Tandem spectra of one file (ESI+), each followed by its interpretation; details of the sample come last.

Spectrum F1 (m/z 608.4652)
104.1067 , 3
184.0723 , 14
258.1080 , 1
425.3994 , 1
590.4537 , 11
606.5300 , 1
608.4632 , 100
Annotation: lysophosphatidylcholine; LPC 24:0; C32H66NO7P; [M+H]+. Branching and the place of the chain on the backbone are not determined. RT 317 s.
Peaks: 104.1067 C5H14NO+ | 184.0723 C5H15NO4P+ | 425.3994 C27H53O3+ (loss of C5H14NO4P) | 590.4537 C32H65NO6P+ (loss of H2O) | 608.4632 precursor

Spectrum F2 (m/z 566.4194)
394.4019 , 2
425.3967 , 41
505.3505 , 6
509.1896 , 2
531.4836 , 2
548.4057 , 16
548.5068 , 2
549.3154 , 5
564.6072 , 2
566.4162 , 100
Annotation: Lipid: LPE 24:0 (C29H60NO7P, [M+H]+). The spectrum gives chain length, not branching or attachment site. RT 323 s.
Peaks: 394.4019 C26H52NO+ (loss of C3H9O6P) | 425.3967 C27H53O3+ (loss of C2H8NO4P) | 548.4057 C29H59NO6P+ (loss of H2O) | 566.4162 precursor

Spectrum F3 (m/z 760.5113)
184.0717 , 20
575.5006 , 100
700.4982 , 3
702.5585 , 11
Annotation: Lipid: PS 34:2 (C40H74NO10P, [M+H]+). RT 323 s.
Peaks: 575.5006 C37H67O4+ (loss of C3H8NO6P)

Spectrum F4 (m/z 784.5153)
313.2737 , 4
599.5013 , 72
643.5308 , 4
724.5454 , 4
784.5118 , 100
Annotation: Lipid: PS 36:4 (C42H74NO10P, [M+H]+). RT 323 s.
Peaks: 313.2737 C19H37O3+ | 599.5013 C39H67O4+ (loss of C3H8NO6P) | 643.5308 C41H71O5+ (loss of CH4NO5P) | 784.5118 precursor

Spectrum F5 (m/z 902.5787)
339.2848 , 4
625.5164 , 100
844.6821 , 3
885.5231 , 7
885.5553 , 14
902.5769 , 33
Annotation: Fragments are those of a phosphatidylinositol. Mass fits PI 38:5, C47H81O13P, as [M+NH4]+. Sum composition; the individual chains are not resolved. RT 324 s.

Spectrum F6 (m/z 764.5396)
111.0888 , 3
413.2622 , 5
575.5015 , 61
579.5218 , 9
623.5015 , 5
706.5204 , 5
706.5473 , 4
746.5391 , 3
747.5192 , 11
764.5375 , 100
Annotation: [M+NH4]+ of PG 34:2, C40H75O10P (rule-based lipid annotation). RT 328 s.
Peaks: 575.5015 C37H67O4+ (loss of C3H12NO6P) | 623.5015 C34H72O7P+ (loss of C6H7NO3) | 747.5192 C40H76O10P+ (loss of NH3) | 764.5375 precursor

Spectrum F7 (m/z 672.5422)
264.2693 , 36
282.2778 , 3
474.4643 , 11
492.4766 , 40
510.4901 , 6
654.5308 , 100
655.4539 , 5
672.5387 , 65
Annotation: hexosylceramide; HexCer 18:1;O2/14:0; C38H73NO8; [M+H]+. Double-bond positions are not determined. RT 330 s.
Peaks: 264.2693 C18H34N+ | 474.4643 C32H60NO+ (loss of C6H14O7) | 492.4766 C32H62NO2+ (loss of C6H12O6) | 510.4901 C32H64NO3+ (loss of C6H10O5) | 654.5308 C38H72NO7+ (loss of H2O) | 672.5387 precursor

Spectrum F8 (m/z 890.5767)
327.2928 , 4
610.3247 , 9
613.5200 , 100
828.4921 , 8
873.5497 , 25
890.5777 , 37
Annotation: PI 37:4, C46H81O13P, [M+NH4]+; phosphatidylinositol by its class-specific fragments. RT 336 s.
Peaks: 613.5200 C40H69O4+ | 873.5497 C46H82O13P+ (loss of NH3) | 890.5777 precursor

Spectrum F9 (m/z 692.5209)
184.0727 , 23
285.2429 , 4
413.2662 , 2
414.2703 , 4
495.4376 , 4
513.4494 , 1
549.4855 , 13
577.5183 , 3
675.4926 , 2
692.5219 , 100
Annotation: phosphatidylcholine; PC 29:0; C37H74NO8P; [M+H]+. RT 345 s.
Peaks: 184.0727 C5H15NO4P+ | 285.2429 C17H33O3+ | 413.2662 C19H42O7P+ | 495.4376 C31H59O4+ (loss of C6H16NO4P) | 513.4494 C31H61O5+ (loss of C6H14NO3P) | 549.4855 C35H65O4+ (loss of C2H10NO4P) | 675.4926 C37H72O8P+ (loss of NH3) | 692.5219 precursor

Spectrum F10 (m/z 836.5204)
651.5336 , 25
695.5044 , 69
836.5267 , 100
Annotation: phosphatidylethanolamine; PE 44:12; C49H74NO8P; [M+H]+. Sum composition; the individual chains are not resolved. RT 347 s.
Peaks: 651.5336 C43H71O4+ (loss of C6H4NO4P) | 695.5044 C47H67O4+ (loss of C2H8NO4P) | 836.5267 precursor

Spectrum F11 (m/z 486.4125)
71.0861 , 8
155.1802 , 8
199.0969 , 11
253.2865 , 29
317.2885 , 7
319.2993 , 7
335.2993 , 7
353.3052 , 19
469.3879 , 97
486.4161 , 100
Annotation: C28H56NO5+; most likely C28H52O5 as [M+NH4]+. No structure assigned. RT 350 s.
Peaks: 71.0861 C5H11+ | 155.1802 C11H23+ | 199.0969 C10H15O4+ | 353.3052 C22H41O3+ (loss of C6H15NO2) | 469.3879 C28H53O5+ (loss of NH3) | 486.4161 precursor

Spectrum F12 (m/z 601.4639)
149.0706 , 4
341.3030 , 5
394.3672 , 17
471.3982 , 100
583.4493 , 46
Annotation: C33H65N2O5S+; most likely C33H64N2O5S as [M+H]+. No structure assigned. Class: Fatty Acyls. RT 353 s.
Structure candidates for C33H64N2O5S [M+H]+, most likely first: CCCCCCCCCCCCCCCCCCCCCC(=O)SCCNC(=O)CCNC(=O)C(O)C(C)(C)CO (in silico) (0.19) | not listed (0.81)
Peaks: 149.0706 C8H9N2O+ | 341.3030 C21H41O3+ | 394.3672 C25H48NO2+ | 583.4493 C33H63N2O4S+ (loss of H2O)

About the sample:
Organism: Mus musculus
Sample metadata: time: 16 weeks of age; strain: C57BL/6; treatment: high-fat diet; material: sciatic nerve
Data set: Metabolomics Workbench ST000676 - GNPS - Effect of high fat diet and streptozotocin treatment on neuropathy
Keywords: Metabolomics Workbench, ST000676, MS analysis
